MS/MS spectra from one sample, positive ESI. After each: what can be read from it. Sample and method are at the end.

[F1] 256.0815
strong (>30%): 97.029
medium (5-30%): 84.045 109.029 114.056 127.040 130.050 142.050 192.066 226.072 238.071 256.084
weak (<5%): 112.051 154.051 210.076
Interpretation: Composition C11H14NO6+; not identified further. Class: Carboxylic acids and derivatives. Estimated probability 0.99. It comes off at 3.2 min.
Peak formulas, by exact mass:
  256.084 = precursor
  238.071 = C11H12NO5+ loss of H2O
  226.072 = C10H12NO5+ loss of CH2O
  210.076 = C10H12NO4+ loss of CH2O2
  192.066 = C10H10NO3+ loss of CH2O2 + H2O
  154.051 = C7H8NO3+
  142.050 = C6H8NO3+
  130.050 = C5H8NO3+
  127.040 = C6H7O3+
  114.056 = C5H8NO2+
  109.029 = C6H5O2+
  97.029 = C5H5O2+
  84.045 = C4H6NO+

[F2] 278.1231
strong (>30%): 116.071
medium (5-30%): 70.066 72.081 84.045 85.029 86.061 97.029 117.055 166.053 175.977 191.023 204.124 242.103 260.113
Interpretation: C11H20NO7+; most likely C11H19NO7 as [M+H]+. No structure assigned. Estimated probability 0.95. It comes off at 3.7 min.
Peak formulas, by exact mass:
  242.103 = C11H16NO5+ loss of 2 H2O
  204.124 = C9H18NO4+ loss of C2H2O3
  117.055 = C5H9O3+
  116.071 = C5H10NO2+
  97.029 = C5H5O2+
  86.061 = C4H8NO+
  85.029 = C4H5O2+
  84.045 = C4H6NO+
  72.081 = C4H10N+
  70.066 = C4H8N+

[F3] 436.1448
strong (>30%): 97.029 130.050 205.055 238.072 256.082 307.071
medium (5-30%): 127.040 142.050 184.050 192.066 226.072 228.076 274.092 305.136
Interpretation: Composition C17H26NO12+; not identified further. Estimated probability 0.94. It comes off at 3.2 min.
Peak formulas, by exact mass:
  307.071 = C14H13NO7+•
  256.082 = C11H14NO6+
  238.072 = C11H12NO5+
  226.072 = C10H12NO5+
  192.066 = C10H10NO3+
  142.050 = C6H8NO3+
  130.050 = C5H8NO3+
  127.040 = C6H7O3+
  97.029 = C5H5O2+

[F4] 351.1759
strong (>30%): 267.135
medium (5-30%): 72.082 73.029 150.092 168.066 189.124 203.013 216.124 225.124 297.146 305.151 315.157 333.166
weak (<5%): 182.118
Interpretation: C14H27N2O8+; most likely C14H26N2O8 as [M+H]+. No structure assigned. Estimated probability 0.97. It comes off at 3.4 min.
Peak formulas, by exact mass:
  333.166 = C14H25N2O7+ loss of H2O
  315.157 = C14H23N2O6+ loss of 2 H2O
  297.146 = C14H21N2O5+ loss of 3 H2O
  267.135 = C13H19N2O4+ loss of CH8O4
  225.124 = C11H17N2O3+
  216.124 = C10H18NO4+
  189.124 = C8H17N2O3+
  182.118 = C10H16NO2+
  168.066 = C8H10NO3+
  150.092 = C9H12NO+
  73.029 = C3H5O2+
  72.082 = C4H10N+

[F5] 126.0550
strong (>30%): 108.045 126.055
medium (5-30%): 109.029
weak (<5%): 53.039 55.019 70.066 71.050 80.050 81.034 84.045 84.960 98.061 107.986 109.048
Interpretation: Composition C6H8NO2+; not identified further. Estimated probability 1.00. It comes off at 3.7 min.
Peak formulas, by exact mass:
  126.055 = precursor
  109.029 = C6H5O2+ loss of NH3
  108.045 = C6H6NO+ loss of H2O

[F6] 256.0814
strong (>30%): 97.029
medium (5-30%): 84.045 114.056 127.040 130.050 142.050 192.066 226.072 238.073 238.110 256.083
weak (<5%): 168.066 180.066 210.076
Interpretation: Composition C11H14NO6+; not identified further. Class: Carboxylic acids and derivatives. Estimated probability 0.99. It comes off at 3.6 min.
Peak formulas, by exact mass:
  256.083 = precursor
  238.073 = C11H12NO5+ loss of H2O
  226.072 = C10H12NO5+ loss of CH2O
  210.076 = C10H12NO4+ loss of CH2O2
  192.066 = C10H10NO3+ loss of CH2O2 + H2O
  168.066 = C8H10NO3+ loss of C3H4O3
  142.050 = C6H8NO3+
  130.050 = C5H8NO3+
  127.040 = C6H7O3+
  114.056 = C5H8NO2+
  97.029 = C5H5O2+
  84.045 = C4H6NO+

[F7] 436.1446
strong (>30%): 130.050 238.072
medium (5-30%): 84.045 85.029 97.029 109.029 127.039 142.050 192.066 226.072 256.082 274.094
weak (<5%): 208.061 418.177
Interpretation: Composition C17H26NO12+; not identified further. Estimated probability 0.94. It comes off at 3.6 min.
Peak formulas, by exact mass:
  274.094 = C11H16NO7+
  256.082 = C11H14NO6+
  238.072 = C11H12NO5+
  226.072 = C10H12NO5+
  208.061 = C10H10NO4+
  192.066 = C10H10NO3+
  142.050 = C6H8NO3+
  130.050 = C5H8NO3+
  127.039 = C6H7O3+
  109.029 = C6H5O2+
  97.029 = C5H5O2+
  85.029 = C4H5O2+
  84.045 = C4H6NO+

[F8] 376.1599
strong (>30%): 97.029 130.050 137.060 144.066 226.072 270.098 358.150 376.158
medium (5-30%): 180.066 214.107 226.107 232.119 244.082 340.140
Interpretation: No annotation. It comes off at 3.7 min.

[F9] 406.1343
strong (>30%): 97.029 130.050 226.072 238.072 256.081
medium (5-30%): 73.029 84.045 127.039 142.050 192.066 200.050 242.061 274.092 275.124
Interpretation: Composition C16H24NO11+; not identified further. Estimated probability 0.95. It comes off at 3.8 min.
Peak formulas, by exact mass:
  274.092 = C11H16NO7+
  238.072 = C11H12NO5+
  226.072 = C10H12NO5+
  192.066 = C10H10NO3+
  142.050 = C6H8NO3+
  130.050 = C5H8NO3+
  127.039 = C6H7O3+
  97.029 = C5H5O2+
  84.045 = C4H6NO+
  73.029 = C3H5O2+

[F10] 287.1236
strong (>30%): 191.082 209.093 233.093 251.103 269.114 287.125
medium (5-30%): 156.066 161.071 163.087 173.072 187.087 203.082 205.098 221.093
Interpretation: C12H19N2O6+; most likely C12H18N2O6 as [M+H]+. No structure assigned. Class: Diazines. Estimated probability 0.90. It comes off at 3.2 min.
Peak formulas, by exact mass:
  287.125 = precursor
  269.114 = C12H17N2O5+ loss of H2O
  251.103 = C12H15N2O4+ loss of 2 H2O
  233.093 = C12H13N2O3+ loss of 3 H2O
  221.093 = C11H13N2O3+ loss of CH6O3
  209.093 = C10H13N2O3+ loss of C2H6O3
  205.098 = C11H13N2O2+ loss of CH6O4
  203.082 = C11H11N2O2+ loss of CH8O4
  191.082 = C10H11N2O2+ loss of C2H8O4
  187.087 = C11H11N2O+
  173.072 = C10H9N2O+
  163.087 = C9H11N2O+
  161.071 = C9H9N2O+
  156.066 = C7H10NO3+

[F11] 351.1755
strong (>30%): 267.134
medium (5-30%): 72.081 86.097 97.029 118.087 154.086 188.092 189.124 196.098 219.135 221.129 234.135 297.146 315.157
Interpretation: C14H27N2O8+; most likely C14H26N2O8 as [M+H]+. No structure assigned. Estimated probability 0.83. It comes off at 3.8 min.
Peak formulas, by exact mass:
  315.157 = C14H23N2O6+ loss of 2 H2O
  297.146 = C14H21N2O5+ loss of 3 H2O
  267.134 = C13H19N2O4+ loss of CH8O4
  234.135 = C10H20NO5+
  221.129 = C12H17N2O2+
  219.135 = C9H19N2O4+
  189.124 = C8H17N2O3+
  188.092 = C8H14NO4+
  154.086 = C8H12NO2+
  118.087 = C5H12NO2+
  97.029 = C5H5O2+
  86.097 = C5H12N+
  72.081 = C4H10N+

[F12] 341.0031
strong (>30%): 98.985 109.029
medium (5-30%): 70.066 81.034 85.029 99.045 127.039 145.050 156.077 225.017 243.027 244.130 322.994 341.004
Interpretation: C6H15O12P2+; most likely C6H14O12P2 as [M+H]+. No structure assigned. Class: Organooxygen compounds. Estimated probability 0.96. It comes off at 3.3 min.
Possible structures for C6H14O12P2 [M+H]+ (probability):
  1,6-di-O-phosphono-fructose, O=C(COP(=O)(O)O)C(O)C(O)C(O)COP(=O)(O)O: 0.16
  Fosfructose, O=P(O)(O)OCC1OC(O)(COP(=O)(O)O)C(O)C1O: 0.14
  1D-Myo-inositol 1,3-bisphosphate, O=P(O)(O)OC1C(O)C(O)C(O)C(OP(=O)(O)O)C1O: 0.09
  Glucose-1,6-diphosphate, O=P(O)(O)OCC1OC(OP(=O)(O)O)C(O)C(O)C1O: 0.07
  O=P(O)(O)OCC1OC(O)C(OP(=O)(O)O)C(O)C1O (in silico): 0.04
  something else: 0.50
Peak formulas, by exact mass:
  341.004 = precursor
  322.994 = C6H13O11P2+ loss of H2O
  243.027 = C6H12O8P+ loss of H3PO4
  145.050 = C6H9O4+
  127.039 = C6H7O3+
  109.029 = C6H5O2+
  99.045 = C5H7O2+
  98.985 = H4O4P+
  85.029 = C4H5O2+
  81.034 = C5H5O+

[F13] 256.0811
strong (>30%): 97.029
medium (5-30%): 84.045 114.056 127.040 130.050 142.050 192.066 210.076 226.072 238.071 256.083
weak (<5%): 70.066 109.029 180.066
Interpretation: Composition C11H14NO6+; not identified further. Class: Carboxylic acids and derivatives. Estimated probability 0.99. It comes off at 4.0 min.
Peak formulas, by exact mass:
  256.083 = precursor
  238.071 = C11H12NO5+ loss of H2O
  226.072 = C10H12NO5+ loss of CH2O
  192.066 = C10H10NO3+ loss of CH2O2 + H2O
  180.066 = C9H10NO3+ loss of C2H4O3
  142.050 = C6H8NO3+
  130.050 = C5H8NO3+
  127.040 = C6H7O3+
  114.056 = C5H8NO2+
  109.029 = C6H5O2+
  97.029 = C5H5O2+
  84.045 = C4H6NO+

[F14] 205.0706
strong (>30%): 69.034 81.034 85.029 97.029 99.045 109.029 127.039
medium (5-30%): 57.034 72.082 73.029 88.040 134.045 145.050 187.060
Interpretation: Composition C8H13O6+; not identified further. Estimated probability 1.00. It comes off at 3.1 min.
Peak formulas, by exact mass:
  187.060 = C8H11O5+ loss of H2O
  145.050 = C6H9O4+ loss of C2H4O2
  127.039 = C6H7O3+ loss of C2H6O3
  109.029 = C6H5O2+ loss of C2H8O4
  99.045 = C5H7O2+
  97.029 = C5H5O2+
  85.029 = C4H5O2+
  81.034 = C5H5O+
  73.029 = C3H5O2+
  69.034 = C4H5O+
  57.034 = C3H5O+

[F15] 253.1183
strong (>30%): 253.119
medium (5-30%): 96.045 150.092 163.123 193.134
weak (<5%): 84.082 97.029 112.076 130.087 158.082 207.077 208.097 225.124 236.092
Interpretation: Composition C12H17N2O4+; not identified further. Estimated probability 0.99. It comes off at 3.5 min.
Peak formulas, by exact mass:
  253.119 = precursor
  225.124 = C11H17N2O3+ loss of CO
  208.097 = C11H14NO3+ loss of CH3NO
  207.077 = C10H11N2O3+ loss of C2H6O
  163.123 = C10H15N2+ loss of C2H2O4
  158.082 = C7H12NO3+ loss of C5H5NO
  150.092 = C9H12NO+
  130.087 = C6H12NO2+
  112.076 = C6H10NO+
  97.029 = C5H5O2+
  96.045 = C5H6NO+
  84.082 = C5H10N+

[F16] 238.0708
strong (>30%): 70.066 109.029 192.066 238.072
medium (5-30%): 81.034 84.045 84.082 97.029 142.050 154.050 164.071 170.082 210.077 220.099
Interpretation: Composition C11H12NO5+; not identified further. Estimated probability 1.00. It comes off at 3.5 min.
Peak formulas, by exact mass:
  238.072 = precursor
  210.077 = C10H12NO4+ loss of CO
  192.066 = C10H10NO3+ loss of CH2O2
  164.071 = C9H10NO2+ loss of C2H2O3
  154.050 = C7H8NO3+ loss of C4H4O2
  142.050 = C6H8NO3+ loss of C5H4O2
  109.029 = C6H5O2+
  97.029 = C5H5O2+
  84.045 = C4H6NO+
  81.034 = C5H5O+
  70.066 = C4H8N+

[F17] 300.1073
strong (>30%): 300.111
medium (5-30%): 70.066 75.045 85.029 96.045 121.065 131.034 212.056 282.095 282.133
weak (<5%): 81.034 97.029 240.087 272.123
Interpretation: Not annotated. It comes off at 3.8 min.

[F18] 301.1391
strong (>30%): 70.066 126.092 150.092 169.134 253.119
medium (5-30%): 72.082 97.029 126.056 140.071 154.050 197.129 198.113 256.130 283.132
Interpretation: No annotation. It comes off at 3.3 min.

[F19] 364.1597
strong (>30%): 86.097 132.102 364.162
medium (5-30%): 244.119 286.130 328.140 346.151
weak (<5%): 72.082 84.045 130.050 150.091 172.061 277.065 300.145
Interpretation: Composition C15H26NO9+; not identified further. Estimated probability 0.99. It comes off at 3.9 min.
Peak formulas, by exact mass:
  364.162 = precursor
  346.151 = C15H24NO8+ loss of H2O
  328.140 = C15H22NO7+ loss of 2 H2O
  286.130 = C13H20NO6+ loss of C2H6O3
  244.119 = C11H18NO5+
  132.102 = C6H14NO2+
  130.050 = C5H8NO3+
  86.097 = C5H12N+

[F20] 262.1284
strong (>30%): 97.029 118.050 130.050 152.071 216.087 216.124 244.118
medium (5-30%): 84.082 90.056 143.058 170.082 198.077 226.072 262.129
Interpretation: Composition C11H20NO6+; not identified further. Class: Carboxylic acids and derivatives. Estimated probability 1.00. It comes off at 3.3 min.
Peak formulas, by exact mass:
  262.129 = precursor
  244.118 = C11H18NO5+ loss of H2O
  216.124 = C10H18NO4+ loss of CH2O2
  216.087 = C9H14NO5+ loss of C2H6O
  198.077 = C9H12NO4+ loss of C2H8O2
  170.082 = C8H12NO3+ loss of C3H8O3
  152.071 = C8H10NO2+
  130.050 = C5H8NO3+
  118.050 = C4H8NO3+
  97.029 = C5H5O2+
  90.056 = C3H8NO2+
  84.082 = C5H10N+

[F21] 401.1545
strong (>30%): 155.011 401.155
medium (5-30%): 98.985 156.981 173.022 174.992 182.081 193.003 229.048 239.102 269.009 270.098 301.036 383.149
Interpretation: No confident match or formula. It comes off at 3.6 min.

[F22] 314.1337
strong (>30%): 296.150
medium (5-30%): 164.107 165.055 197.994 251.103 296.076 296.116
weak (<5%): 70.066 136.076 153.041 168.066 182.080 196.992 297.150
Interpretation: Unassigned. It comes off at 3.7 min.

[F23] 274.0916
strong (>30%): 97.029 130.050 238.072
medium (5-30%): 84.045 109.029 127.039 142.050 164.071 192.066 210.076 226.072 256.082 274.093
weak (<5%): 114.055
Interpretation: Composition C11H16NO7+; not identified further. Class: Carboxylic acids and derivatives. Estimated probability 0.99. It comes off at 3.9 min.
Peak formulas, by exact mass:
  274.093 = precursor
  256.082 = C11H14NO6+ loss of H2O
  238.072 = C11H12NO5+ loss of 2 H2O
  226.072 = C10H12NO5+ loss of CH4O2
  210.076 = C10H12NO4+ loss of CH2O2 + H2O
  192.066 = C10H10NO3+ loss of CH6O4
  164.071 = C9H10NO2+
  142.050 = C6H8NO3+
  130.050 = C5H8NO3+
  127.039 = C6H7O3+
  114.055 = C5H8NO2+
  109.029 = C6H5O2+
  97.029 = C5H5O2+
  84.045 = C4H6NO+

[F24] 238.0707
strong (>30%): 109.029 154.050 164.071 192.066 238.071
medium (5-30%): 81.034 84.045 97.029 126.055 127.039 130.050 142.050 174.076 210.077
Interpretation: Composition C11H12NO5+; not identified further. Class: Carboxylic acids and derivatives. Estimated probability 1.00. It comes off at 3.1 min.
Peak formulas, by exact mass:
  238.071 = precursor
  210.077 = C10H12NO4+ loss of CO
  192.066 = C10H10NO3+ loss of CH2O2
  164.071 = C9H10NO2+ loss of C2H2O3
  154.050 = C7H8NO3+ loss of C4H4O2
  142.050 = C6H8NO3+ loss of C5H4O2
  130.050 = C5H8NO3+
  127.039 = C6H7O3+
  126.055 = C6H8NO2+
  109.029 = C6H5O2+
  97.029 = C5H5O2+
  84.045 = C4H6NO+
  81.034 = C5H5O+

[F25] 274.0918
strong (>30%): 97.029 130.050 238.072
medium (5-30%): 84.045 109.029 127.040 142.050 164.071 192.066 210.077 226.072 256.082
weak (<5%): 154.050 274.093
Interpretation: Composition C11H16NO7+; not identified further. Class: Carboxylic acids and derivatives. Estimated probability 0.99. It comes off at 3.5 min.
Possible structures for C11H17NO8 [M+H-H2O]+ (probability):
  N-Fructosyl pyroglutamate, O=C(O)C1CCC(=O)N1CC1(O)OC(CO)C(O)C1O: 0.12
  O=C(O)C1CCC(=O)N1CC1(O)OCC(O)C(O)C1O: 0.07
  O=C(CN1C(=O)CCC1C(=O)O)C(O)C(O)C(O)CO: 0.04
  something else: 0.77
Peak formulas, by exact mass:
  274.093 = precursor
  256.082 = C11H14NO6+ loss of H2O
  238.072 = C11H12NO5+ loss of 2 H2O
  226.072 = C10H12NO5+ loss of CH4O2
  210.077 = C10H12NO4+ loss of CH2O2 + H2O
  192.066 = C10H10NO3+ loss of CH6O4
  164.071 = C9H10NO2+
  154.050 = C7H8NO3+
  142.050 = C6H8NO3+
  130.050 = C5H8NO3+
  127.040 = C6H7O3+
  109.029 = C6H5O2+
  97.029 = C5H5O2+
  84.045 = C4H6NO+

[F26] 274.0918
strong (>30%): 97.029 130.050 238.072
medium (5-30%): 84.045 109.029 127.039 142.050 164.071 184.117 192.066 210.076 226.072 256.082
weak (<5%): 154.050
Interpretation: Composition C11H16NO7+; not identified further. Class: Carboxylic acids and derivatives. Estimated probability 0.99. It comes off at 3.1 min.
Possible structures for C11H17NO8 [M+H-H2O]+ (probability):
  N-Fructosyl pyroglutamate, O=C(O)C1CCC(=O)N1CC1(O)OC(CO)C(O)C1O: 0.12
  O=C(O)C1CCC(=O)N1CC1(O)OCC(O)C(O)C1O: 0.07
  O=C(CN1C(=O)CCC1C(=O)O)C(O)C(O)C(O)CO: 0.04
  something else: 0.77
Peak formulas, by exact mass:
  256.082 = C11H14NO6+ loss of H2O
  238.072 = C11H12NO5+ loss of 2 H2O
  226.072 = C10H12NO5+ loss of CH4O2
  210.076 = C10H12NO4+ loss of CH2O2 + H2O
  192.066 = C10H10NO3+ loss of CH6O4
  164.071 = C9H10NO2+
  154.050 = C7H8NO3+
  142.050 = C6H8NO3+
  130.050 = C5H8NO3+
  127.039 = C6H7O3+
  109.029 = C6H5O2+
  97.029 = C5H5O2+
  84.045 = C4H6NO+

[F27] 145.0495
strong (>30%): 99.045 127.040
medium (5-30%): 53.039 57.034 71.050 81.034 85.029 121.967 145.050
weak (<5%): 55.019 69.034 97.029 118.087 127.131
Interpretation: Composition C6H9O4+; not identified further. Estimated probability 1.00. It comes off at 3.1 min.
Peak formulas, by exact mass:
  145.050 = precursor
  127.040 = C6H7O3+ loss of H2O
  99.045 = C5H7O2+ loss of CH2O2
  85.029 = C4H5O2+ loss of C2H4O2
  81.034 = C5H5O+ loss of CH2O2 + H2O
  71.050 = C4H7O+ loss of C2H2O3
  69.034 = C4H5O+ loss of C2H4O3
  57.034 = C3H5O+ loss of C3H4O3
  53.039 = C4H5+ loss of C2H4O4

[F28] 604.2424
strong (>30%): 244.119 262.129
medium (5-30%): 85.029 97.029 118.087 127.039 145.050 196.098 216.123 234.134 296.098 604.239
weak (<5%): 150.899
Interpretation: Composition C23H42NO17+; not identified further. Estimated probability 1.00. It comes off at 3.8 min.
Peak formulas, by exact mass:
  296.098 = C10H18NO9+
  262.129 = C11H20NO6+
  244.119 = C11H18NO5+
  234.134 = C10H20NO5+
  216.123 = C10H18NO4+
  196.098 = C10H14NO3+
  145.050 = C6H9O4+
  127.039 = C6H7O3+
  118.087 = C5H12NO2+
  97.029 = C5H5O2+
  85.029 = C4H5O2+

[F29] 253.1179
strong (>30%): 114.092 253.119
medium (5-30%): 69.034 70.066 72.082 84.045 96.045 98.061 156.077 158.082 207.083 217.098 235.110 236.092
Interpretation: Composition C12H17N2O4+; not identified further. Possibly formed in the source. Estimated probability 0.98. It comes off at 3.9 min.
Peak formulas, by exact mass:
  253.119 = precursor
  236.092 = C12H14NO4+ loss of NH3
  217.098 = C12H13N2O2+ loss of 2 H2O
  158.082 = C7H12NO3+ loss of C5H5NO
  114.092 = C6H12NO+
  98.061 = C5H8NO+
  96.045 = C5H6NO+
  84.045 = C4H6NO+
  72.082 = C4H10N+
  70.066 = C4H8N+
  69.034 = C4H5O+

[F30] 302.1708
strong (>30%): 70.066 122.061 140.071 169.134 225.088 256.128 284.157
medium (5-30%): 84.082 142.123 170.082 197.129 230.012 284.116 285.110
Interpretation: No annotation. It comes off at 3.8 min.

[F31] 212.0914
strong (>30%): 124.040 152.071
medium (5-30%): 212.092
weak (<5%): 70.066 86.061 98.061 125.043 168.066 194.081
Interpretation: Composition C10H14NO4+; not identified further. Estimated probability 1.00. It comes off at 3.6 min.
Peak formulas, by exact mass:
  212.092 = precursor
  194.081 = C10H12NO3+ loss of H2O
  152.071 = C8H10NO2+ loss of C2H4O2
  124.040 = C6H6NO2+ loss of C4H8O2

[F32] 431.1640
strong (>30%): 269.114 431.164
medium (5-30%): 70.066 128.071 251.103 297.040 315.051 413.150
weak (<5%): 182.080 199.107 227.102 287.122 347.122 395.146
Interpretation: Not annotated. It comes off at 3.8 min.

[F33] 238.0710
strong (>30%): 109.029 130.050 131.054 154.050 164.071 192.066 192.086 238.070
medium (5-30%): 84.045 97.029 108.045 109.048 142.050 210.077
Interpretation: Composition C11H12NO5+; not identified further. Class: Carboxylic acids and derivatives. Estimated probability 1.00. It comes off at 3.9 min.
Peak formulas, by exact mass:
  238.070 = precursor
  210.077 = C10H12NO4+ loss of CO
  192.066 = C10H10NO3+ loss of CH2O2
  164.071 = C9H10NO2+ loss of C2H2O3
  154.050 = C7H8NO3+ loss of C4H4O2
  142.050 = C6H8NO3+ loss of C5H4O2
  130.050 = C5H8NO3+
  109.029 = C6H5O2+
  108.045 = C6H6NO+
  97.029 = C5H5O2+
  84.045 = C4H6NO+

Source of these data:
Source given for the study: cereal vinegar sediment (food)
Mass spectrometer: Q Exactive HF-X
Extract: 80% methanol
Method: positive mode, HSS T3, Q Exactive HF-X
Material: cereal vinegar sediment
Study: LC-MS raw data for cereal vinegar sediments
